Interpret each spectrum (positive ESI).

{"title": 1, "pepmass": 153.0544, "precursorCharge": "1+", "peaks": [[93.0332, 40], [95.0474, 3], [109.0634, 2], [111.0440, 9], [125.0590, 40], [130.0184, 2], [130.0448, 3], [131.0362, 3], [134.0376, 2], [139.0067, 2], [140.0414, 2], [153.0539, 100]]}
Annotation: C8H8O3, seen as [M+H]+; assigned to Vanillin, COc1cc(C=O)ccc1O. Estimated probability 0.94. Elutes at 2.2 min.
Chance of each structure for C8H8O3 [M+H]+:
- Vanillin, COc1cc(C=O)ccc1O 94%
- not listed 6%
Annotated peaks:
- 93.0332 C6H5O+ (C2H4O2 lost)
- 111.0440 C6H7O2+ (C2H2O lost)
- 125.0590 C7H9O2+ (CO lost)
- 153.0539 C8H9O3+ (precursor)

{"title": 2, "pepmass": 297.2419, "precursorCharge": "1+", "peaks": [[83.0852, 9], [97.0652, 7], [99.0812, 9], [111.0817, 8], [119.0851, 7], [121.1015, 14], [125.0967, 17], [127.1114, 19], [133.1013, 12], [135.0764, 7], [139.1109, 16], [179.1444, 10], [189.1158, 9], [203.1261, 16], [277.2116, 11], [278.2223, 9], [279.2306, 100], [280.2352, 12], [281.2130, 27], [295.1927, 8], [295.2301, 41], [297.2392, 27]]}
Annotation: Composition C18H33O3+; not identified further. Estimated probability 0.98. Elutes at 5.2 min.
Annotated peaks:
- 83.0852 C6H11+
- 97.0652 C6H9O+
- 119.0851 C9H11+
- 121.1015 C9H13+
- 125.0967 C8H13O+
- 127.1114 C8H15O+
- 133.1013 C10H13+
- 139.1109 C9H15O+
- 279.2306 C18H31O2+ (H2O lost)
- 297.2392 C18H33O3+ (precursor)

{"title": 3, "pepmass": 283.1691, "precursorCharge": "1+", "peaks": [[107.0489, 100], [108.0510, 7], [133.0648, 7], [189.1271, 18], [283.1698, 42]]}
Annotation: Composition C19H23O2+; not identified further. Estimated probability 1.00. Elutes at 3.5 min.
Chance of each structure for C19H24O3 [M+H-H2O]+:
- Centrolobol, Oc1ccc(CCCCC(O)CCc2ccc(O)cc2)cc1 10%
- not listed 90%
Annotated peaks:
- 107.0489 C7H7O+
- 133.0648 C9H9O+
- 189.1271 C13H17O+ (C6H6O lost)
- 283.1698 C19H23O2+ (precursor)

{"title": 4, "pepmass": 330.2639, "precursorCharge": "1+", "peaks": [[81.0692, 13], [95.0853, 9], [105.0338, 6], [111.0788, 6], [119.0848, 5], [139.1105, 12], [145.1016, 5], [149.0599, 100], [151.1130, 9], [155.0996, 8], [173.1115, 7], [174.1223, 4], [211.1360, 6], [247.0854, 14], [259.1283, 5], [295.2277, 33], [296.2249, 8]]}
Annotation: Composition C18H36NO4+; not identified further. Estimated probability 0.94. Elutes at 5.1 min.
Annotated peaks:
- 81.0692 C6H9+
- 95.0853 C7H11+
- 105.0338 C7H5O+
- 119.0848 C9H11+
- 139.1105 C9H15O+
- 145.1016 C11H13+
- 149.0599 C9H9O2+

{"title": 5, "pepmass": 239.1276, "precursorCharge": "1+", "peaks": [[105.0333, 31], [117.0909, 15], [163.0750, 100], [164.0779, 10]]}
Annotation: C13H19O4+; most likely C13H18O4 as [M+H]+. No structure assigned. Likely class: Benzene and substituted derivatives. Estimated probability 1.00. Elutes at 4.0 min.
Chance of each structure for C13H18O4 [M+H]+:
- 1-(2-hydroxypropoxy)propan-2-yl benzoate, CC(O)COCC(C)OC(=O)c1ccccc1 30%
- 3-(3-hydroxypropoxy)propyl benzoate, O=C(OCCCOCCCO)c1ccccc1 12%
- 2-(2-hydroxypropoxy)propyl benzoate, CC(O)COC(C)COC(=O)c1ccccc1 6%
- 1-(1-hydroxypropan-2-yloxy)propan-2-yl benzoate, CC(CO)OCC(C)OC(=O)c1ccccc1 6%
- 2-(1-hydroxypropan-2-yloxy)propyl benzoate, CC(CO)OC(C)COC(=O)c1ccccc1 3%
- not listed 43%
Annotated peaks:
- 105.0333 C7H5O+
- 117.0909 C6H13O2+
- 163.0750 C10H11O2+ (C3H8O2 lost)

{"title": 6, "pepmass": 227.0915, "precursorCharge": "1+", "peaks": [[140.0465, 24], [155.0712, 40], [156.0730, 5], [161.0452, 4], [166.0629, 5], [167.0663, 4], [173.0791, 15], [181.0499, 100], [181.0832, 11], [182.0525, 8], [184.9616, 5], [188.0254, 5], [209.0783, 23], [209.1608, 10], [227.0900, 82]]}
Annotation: C11H15O5+; most likely C11H14O5 as [M+H]+. No structure assigned. Likely class: Organooxygen compounds. Estimated probability 0.95. Elutes at 2.2 min.
Chance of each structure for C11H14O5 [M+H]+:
- COc1cc(C(=O)CCO)cc(OC)c1O 33%
- 3-hydroxy-1-(2-hydroxy-4,5-dimethoxyphenyl)propan-1-one, COc1cc(O)c(C(=O)CCO)cc1OC 15%
- 3-hydroxy-1-(3-hydroxy-4,5-dimethoxyphenyl)propan-1-one, COc1cc(C(=O)CCO)cc(O)c1OC 6%
- 3-hydroxy-1-(2-hydroxy-4,6-dimethoxyphenyl)propan-1-one, COc1cc(O)c(C(=O)CCO)c(OC)c1 3%
- not listed 43%
Annotated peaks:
- 140.0465 C7H8O3+•
- 181.0499 C9H9O4+ (C2H6O lost)
- 227.0900 C11H15O5+ (precursor)

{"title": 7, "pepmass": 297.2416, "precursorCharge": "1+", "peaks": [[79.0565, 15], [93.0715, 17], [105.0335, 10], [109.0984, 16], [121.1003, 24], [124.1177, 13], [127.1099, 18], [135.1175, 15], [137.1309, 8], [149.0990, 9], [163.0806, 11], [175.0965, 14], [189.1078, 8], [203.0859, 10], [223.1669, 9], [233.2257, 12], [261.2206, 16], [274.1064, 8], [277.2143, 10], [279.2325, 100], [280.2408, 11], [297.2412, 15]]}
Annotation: Composition C18H33O3+; not identified further. Estimated probability 0.99. Elutes at 4.8 min.
Annotated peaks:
- 105.0335 C7H5O+
- 121.1003 C9H13+
- 233.2257 C17H29+ (CH2O2 + H2O lost)
- 261.2206 C18H29O+ (2 H2O lost)
- 279.2325 C18H31O2+ (H2O lost)
- 297.2412 C18H33O3+ (precursor)

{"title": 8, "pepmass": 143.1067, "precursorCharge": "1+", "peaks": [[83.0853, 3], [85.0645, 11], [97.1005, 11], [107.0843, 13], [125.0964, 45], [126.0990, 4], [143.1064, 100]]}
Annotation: Composition C8H15O2+; not identified further. Estimated probability 1.00. Elutes at 1.0 min.
Annotated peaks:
- 83.0853 C6H11+ (C2H4O2 lost)
- 85.0645 C5H9O+ (C3H6O lost)
- 97.1005 C7H13+ (CH2O2 lost)
- 107.0843 C8H11+ (2 H2O lost)
- 125.0964 C8H13O+ (H2O lost)
- 143.1064 C8H15O2+ (precursor)

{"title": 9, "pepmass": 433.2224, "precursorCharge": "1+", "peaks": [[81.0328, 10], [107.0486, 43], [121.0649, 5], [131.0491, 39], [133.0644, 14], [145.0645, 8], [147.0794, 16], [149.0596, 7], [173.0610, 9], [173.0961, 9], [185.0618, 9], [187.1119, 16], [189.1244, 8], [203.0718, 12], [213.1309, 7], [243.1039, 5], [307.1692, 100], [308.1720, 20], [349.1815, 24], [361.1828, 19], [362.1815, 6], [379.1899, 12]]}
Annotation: C24H33O7+; most likely C24H32O7 as [M+H]+. No structure assigned. Estimated probability 0.98. Elutes at 3.5 min.
Annotated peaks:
- 81.0328 C5H5O+
- 107.0486 C7H7O+
- 121.0649 C8H9O+
- 131.0491 C9H7O+
- 133.0644 C9H9O+
- 145.0645 C10H9O+
- 147.0794 C10H11O+
- 149.0596 C9H9O2+
- 173.0961 C12H13O+
- 187.1119 C13H15O+
- 307.1692 C21H23O2+
- 379.1899 C24H27O4+ (3 H2O lost)

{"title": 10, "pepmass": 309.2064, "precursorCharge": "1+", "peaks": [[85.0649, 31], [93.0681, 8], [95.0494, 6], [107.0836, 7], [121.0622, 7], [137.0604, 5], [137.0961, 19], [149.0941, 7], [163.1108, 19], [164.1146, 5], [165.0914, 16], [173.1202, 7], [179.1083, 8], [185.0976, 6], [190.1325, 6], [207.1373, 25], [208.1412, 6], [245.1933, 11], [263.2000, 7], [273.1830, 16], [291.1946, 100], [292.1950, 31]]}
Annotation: Composition C18H29O4+; not identified further. Estimated probability 0.94. Elutes at 5.1 min.
Annotated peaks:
- 85.0649 C5H9O+
- 95.0494 C6H7O+
- 137.0961 C9H13O+
- 163.1108 C11H15O+
- 165.0914 C10H13O2+
- 207.1373 C13H19O2+
- 263.2000 C17H27O2+ (CH2O2 lost)
- 273.1830 C18H25O2+ (2 H2O lost)
- 291.1946 C18H27O3+ (H2O lost)

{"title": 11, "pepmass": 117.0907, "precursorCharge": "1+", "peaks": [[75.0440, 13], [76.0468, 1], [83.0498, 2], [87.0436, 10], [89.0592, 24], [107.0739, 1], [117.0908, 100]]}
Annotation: C6H13O2+; most likely C6H12O2 as [M+H]+. No structure assigned. Likely class: Fatty Acyls. Estimated probability 0.99. Elutes at 3.3 min.
Chance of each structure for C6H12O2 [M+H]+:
- hexanoate, CCCCCC(=O)O 37%
- 4-Methylvaleric acid, CC(C)CCC(=O)O 7%
- 2-Methylvaleric Acid, CCCC(C)C(=O)O 4%
- 2,2-dimethylbutyric acid, CCC(C)(C)C(=O)O 3%
- 2-ethylbutyric acid, CCC(CC)C(=O)O 3%
- not listed 46%
Annotated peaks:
- 75.0440 C3H7O2+ (C3H6 lost)
- 83.0498 C5H7O+ (CH6O lost)
- 87.0436 C4H7O2+ (C2H6 lost)
- 89.0592 C4H9O2+ (C2H4 lost)
- 117.0908 C6H13O2+ (precursor)

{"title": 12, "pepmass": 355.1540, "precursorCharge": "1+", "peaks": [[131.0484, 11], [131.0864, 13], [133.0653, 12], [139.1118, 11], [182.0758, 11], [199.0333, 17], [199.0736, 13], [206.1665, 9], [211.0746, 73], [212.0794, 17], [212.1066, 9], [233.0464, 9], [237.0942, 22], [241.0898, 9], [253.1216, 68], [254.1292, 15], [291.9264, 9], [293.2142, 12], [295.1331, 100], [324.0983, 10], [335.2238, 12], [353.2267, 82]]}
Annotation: Composition C21H23O5+; not identified further. Estimated probability 0.93. Elutes at 4.4 min.
Annotated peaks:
- 131.0484 C9H7O+
- 133.0653 C9H9O+
- 139.1118 C9H15O+
- 199.0736 C13H11O2+
- 211.0746 C14H11O2+
- 253.1216 C17H17O2+
- 254.1292 C17H18O2+•
- 295.1331 C19H19O3+ (C2H4O2 lost)

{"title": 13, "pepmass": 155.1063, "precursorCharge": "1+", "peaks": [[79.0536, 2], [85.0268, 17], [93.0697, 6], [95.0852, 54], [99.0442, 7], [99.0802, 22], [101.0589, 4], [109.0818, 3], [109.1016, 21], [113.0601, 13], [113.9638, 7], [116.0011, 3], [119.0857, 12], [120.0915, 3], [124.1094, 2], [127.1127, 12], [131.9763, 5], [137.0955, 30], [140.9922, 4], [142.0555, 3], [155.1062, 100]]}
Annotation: Composition C9H15O2+; not identified further. Estimated probability 1.00. Elutes at 3.6 min.
Annotated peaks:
- 79.0536 C6H7+ (C3H8O2 lost)
- 93.0697 C7H9+ (C2H6O2 lost)
- 95.0852 C7H11+ (C2H4O2 lost)
- 99.0442 C5H7O2+ (C4H8 lost)
- 99.0802 C6H11O+ (C3H4O lost)
- 101.0589 C5H9O2+ (C4H6 lost)
- 109.1016 C8H13+ (CH2O2 lost)
- 113.0601 C6H9O2+ (C3H6 lost)
- 119.0857 C9H11+ (2 H2O lost)
- 137.0955 C9H13O+ (H2O lost)
- 155.1062 C9H15O2+ (precursor)

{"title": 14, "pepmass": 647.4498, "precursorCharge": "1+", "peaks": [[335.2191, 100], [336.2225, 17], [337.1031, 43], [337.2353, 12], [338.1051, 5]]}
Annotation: Composition C36H64NaO8+; not identified further. Estimated probability 0.98. Elutes at 5.1 min.

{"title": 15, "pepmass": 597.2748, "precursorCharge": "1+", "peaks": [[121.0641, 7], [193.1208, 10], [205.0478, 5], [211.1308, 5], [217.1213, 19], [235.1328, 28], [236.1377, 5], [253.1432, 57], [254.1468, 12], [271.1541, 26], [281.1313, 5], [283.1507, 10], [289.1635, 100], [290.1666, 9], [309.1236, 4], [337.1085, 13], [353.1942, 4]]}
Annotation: C26H45O15+; most likely C26H44O15 as [M+H]+. No structure assigned. Estimated probability 0.93. Elutes at 2.7 min.
Annotated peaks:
- 121.0641 C8H9O+
- 193.1208 C12H17O2+
- 205.0478 C11H9O4+
- 217.1213 C14H17O2+
- 235.1328 C14H19O3+
- 253.1432 C14H21O4+
- 271.1541 C14H23O5+
- 281.1313 C22H17+
- 289.1635 C14H25O6+
- 353.1942 C19H29O6+

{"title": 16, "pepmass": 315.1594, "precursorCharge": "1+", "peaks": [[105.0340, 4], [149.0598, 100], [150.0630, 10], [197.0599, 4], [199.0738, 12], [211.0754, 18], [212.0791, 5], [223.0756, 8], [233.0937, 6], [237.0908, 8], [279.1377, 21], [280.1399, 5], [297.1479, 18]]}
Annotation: Composition C19H23O4+; not identified further. Estimated probability 0.98. Elutes at 3.2 min.
Annotated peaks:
- 105.0340 C7H5O+
- 149.0598 C9H9O2+
- 197.0599 C13H9O2+
- 199.0738 C13H11O2+
- 211.0754 C14H11O2+
- 237.0908 C16H13O2+ (C3H10O2 lost)
- 279.1377 C19H19O2+ (2 H2O lost)
- 297.1479 C19H21O3+ (H2O lost)

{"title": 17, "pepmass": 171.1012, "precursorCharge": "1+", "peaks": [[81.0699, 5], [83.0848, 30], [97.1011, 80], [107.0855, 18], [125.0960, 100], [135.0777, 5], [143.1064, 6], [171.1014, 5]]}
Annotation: Composition C9H15O3+; not identified further. Estimated probability 1.00. Elutes at 3.0 min.
Annotated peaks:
- 81.0699 C6H9+ (C3H6O3 lost)
- 83.0848 C6H11+ (C3H4O3 lost)
- 97.1011 C7H13+ (C2H2O3 lost)
- 107.0855 C8H11+ (CH2O2 + H2O lost)
- 125.0960 C8H13O+ (CH2O2 lost)
- 143.1064 C8H15O2+ (CO lost)
- 171.1014 C9H15O3+ (precursor)

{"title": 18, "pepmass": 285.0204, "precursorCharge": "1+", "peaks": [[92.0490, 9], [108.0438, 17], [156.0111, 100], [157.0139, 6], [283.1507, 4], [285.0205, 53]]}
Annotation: C10H9ClN4O2S, seen as [M+H]+; assigned to Sulfachloropyridazine, Nc1ccc(S(=O)(=O)Nc2ccc(Cl)nn2)cc1. Estimated probability 0.91. Elutes at 2.6 min.
Chance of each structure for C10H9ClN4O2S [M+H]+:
- Sulfachloropyridazine, Nc1ccc(S(=O)(=O)Nc2ccc(Cl)nn2)cc1 91%
- Sulfaclozine, Nc1ccc(S(=O)(=O)Nc2cncc(Cl)n2)cc1 4%
- not listed 5%
Annotated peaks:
- 92.0490 C6H6N+ from *c1ccc(N)cc1
- 108.0438 C6H6NO+
- 156.0111 C6H6NO2S+ from *S(=O)(=O)c1ccc(N)cc1
- 285.0205 C10H10ClN4O2S+ (precursor)

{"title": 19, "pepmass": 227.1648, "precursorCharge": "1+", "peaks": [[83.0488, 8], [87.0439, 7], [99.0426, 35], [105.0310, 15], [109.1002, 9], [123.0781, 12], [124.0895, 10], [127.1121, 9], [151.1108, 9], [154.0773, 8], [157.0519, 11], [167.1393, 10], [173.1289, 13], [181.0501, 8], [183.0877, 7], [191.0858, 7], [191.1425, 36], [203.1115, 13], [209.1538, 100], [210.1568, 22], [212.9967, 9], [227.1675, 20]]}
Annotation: Composition C13H23O3+; not identified further. Estimated probability 0.97. Elutes at 4.1 min.
Chance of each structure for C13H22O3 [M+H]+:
- Boscialin, CC(=O)C=CC1(O)C(C)CC(O)CC1(C)C 10%
- CC12CCC(O)C(C)(C)C13CCC(C2)OO3 5%
- CC(O)CCC1C2(C)COC1(C)CC(=O)C2 5%
- not listed 80%
Annotated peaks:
- 83.0488 C5H7O+
- 87.0439 C4H7O2+
- 109.1002 C8H13+
- 127.1121 C8H15O+
- 151.1108 C10H15O+ (C3H8O2 lost)
- 191.1425 C13H19O+ (2 H2O lost)
- 209.1538 C13H21O2+ (H2O lost)

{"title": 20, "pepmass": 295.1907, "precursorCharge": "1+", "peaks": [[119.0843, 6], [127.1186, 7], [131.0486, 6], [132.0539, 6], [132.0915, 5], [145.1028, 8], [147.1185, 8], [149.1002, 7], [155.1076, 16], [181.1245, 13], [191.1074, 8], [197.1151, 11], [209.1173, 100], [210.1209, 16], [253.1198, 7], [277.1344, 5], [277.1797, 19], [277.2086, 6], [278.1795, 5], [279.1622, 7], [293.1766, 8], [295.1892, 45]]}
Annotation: Composition C17H27O4+; not identified further. Estimated probability 0.98. Elutes at 3.7 min.
Annotated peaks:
- 119.0843 C9H11+
- 131.0486 C9H7O+
- 209.1173 C12H17O3+ (C5H10O lost)
- 277.1797 C17H25O3+ (H2O lost)
- 295.1892 C17H27O4+ (precursor)

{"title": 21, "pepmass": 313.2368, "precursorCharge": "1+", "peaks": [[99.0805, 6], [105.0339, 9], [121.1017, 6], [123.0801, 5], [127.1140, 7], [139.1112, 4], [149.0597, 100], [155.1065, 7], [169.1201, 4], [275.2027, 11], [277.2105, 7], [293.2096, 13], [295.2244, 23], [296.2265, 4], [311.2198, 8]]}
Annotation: Composition C18H33O4+; not identified further. Estimated probability 0.97. Elutes at 4.4 min.
Annotated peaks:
- 99.0805 C6H11O+
- 105.0339 C7H5O+
- 121.1017 C9H13+
- 123.0801 C8H11O+
- 139.1112 C9H15O+
- 149.0597 C9H9O2+
- 155.1065 C9H15O2+
- 295.2244 C18H31O3+ (H2O lost)

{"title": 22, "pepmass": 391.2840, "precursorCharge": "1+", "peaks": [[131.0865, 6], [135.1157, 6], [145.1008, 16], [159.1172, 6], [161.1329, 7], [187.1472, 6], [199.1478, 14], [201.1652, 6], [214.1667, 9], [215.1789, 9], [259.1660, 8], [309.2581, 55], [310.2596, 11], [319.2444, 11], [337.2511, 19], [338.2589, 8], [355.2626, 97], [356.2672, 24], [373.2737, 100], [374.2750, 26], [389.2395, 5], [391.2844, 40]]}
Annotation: Formula C24H38O4, ion [M+H]+. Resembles 12-Ketolithocholic acid (CC(CCC(=O)O)C1CCC2C3CCC4CC(O)CCC4(C)C3CC(=O)C12C) but not peak for peak; possibly an isomer. Elutes at 5.0 min.
Annotated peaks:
- 145.1008 C11H13+
- 161.1329 C12H17+
- 199.1478 C15H19+
- 215.1789 C16H23+
- 309.2581 C23H33+ (CH6O4 lost)
- 337.2511 C24H33O+ (3 H2O lost)
- 355.2626 C24H35O2+ (2 H2O lost)
- 373.2737 C24H37O3+ (H2O lost)
- 391.2844 C24H39O4+ (precursor)

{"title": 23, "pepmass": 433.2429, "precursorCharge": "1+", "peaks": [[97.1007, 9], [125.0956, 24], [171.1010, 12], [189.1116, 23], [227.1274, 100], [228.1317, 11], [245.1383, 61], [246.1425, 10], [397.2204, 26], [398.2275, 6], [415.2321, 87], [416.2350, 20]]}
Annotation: Tentative composition C21H37O9+. Elutes at 4.2 min.
Annotated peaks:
- 97.1007 C7H13+
- 125.0956 C8H13O+
- 171.1010 C9H15O3+
- 189.1116 C9H17O4+
- 227.1274 C12H19O4+
- 245.1383 C12H21O5+
- 397.2204 C21H33O7+ (2 H2O lost)
- 415.2321 C21H35O8+ (H2O lost)

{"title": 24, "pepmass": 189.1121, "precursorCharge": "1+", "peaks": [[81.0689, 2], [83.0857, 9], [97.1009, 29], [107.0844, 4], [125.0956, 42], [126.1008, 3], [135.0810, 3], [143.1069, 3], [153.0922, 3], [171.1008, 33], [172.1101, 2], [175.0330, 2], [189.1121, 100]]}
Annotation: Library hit: Azelaic acid; C9H16O4; [M+H]+; O=C(O)CCCCCCCC(=O)O. (Fatty Acyls). Elutes at 3.0 min.
Annotated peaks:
- 83.0857 C6H11+
- 97.1009 C7H13+ (C2H4O4 lost)
- 107.0844 C8H11+ (CH6O4 lost)
- 125.0956 C8H13O+ (CH2O2 + H2O lost)
- 143.1069 C8H15O2+ (CH2O2 lost)
- 171.1008 C9H15O3+ (H2O lost)
- 189.1121 C9H17O4+ (precursor)

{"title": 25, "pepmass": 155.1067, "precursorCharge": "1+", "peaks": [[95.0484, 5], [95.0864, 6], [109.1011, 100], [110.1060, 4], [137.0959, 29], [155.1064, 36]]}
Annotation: C9H15O2+; most likely C9H14O2 as [M+H]+. No structure assigned. Estimated probability 0.98. Elutes at 4.2 min.
Chance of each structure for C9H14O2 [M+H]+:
- 2-nonen-4-olide, CCCCCC1C=CC(=O)O1 43%
- 2-butan-2-yl-2,3-dihydropyran-6-one, CCC(C)C1CC=CC(=O)O1 5%
- 2-butyl-3-methyl-2H-furan-5-one, CCCCC1OC(=O)C=C1C 3%
- not listed 49%
Annotated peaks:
- 95.0484 C6H7O+ (C3H8O lost)
- 109.1011 C8H13+ (CH2O2 lost)
- 137.0959 C9H13O+ (H2O lost)
- 155.1064 C9H15O2+ (precursor)

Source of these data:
Species: Homo sapiens
Mass spectrometer: maXis
Study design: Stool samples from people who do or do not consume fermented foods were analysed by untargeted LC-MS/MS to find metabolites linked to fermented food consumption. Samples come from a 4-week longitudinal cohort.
Material: feces
Dataset: Danone fermentation study
Tags: fecal, fermentation, fermented foods
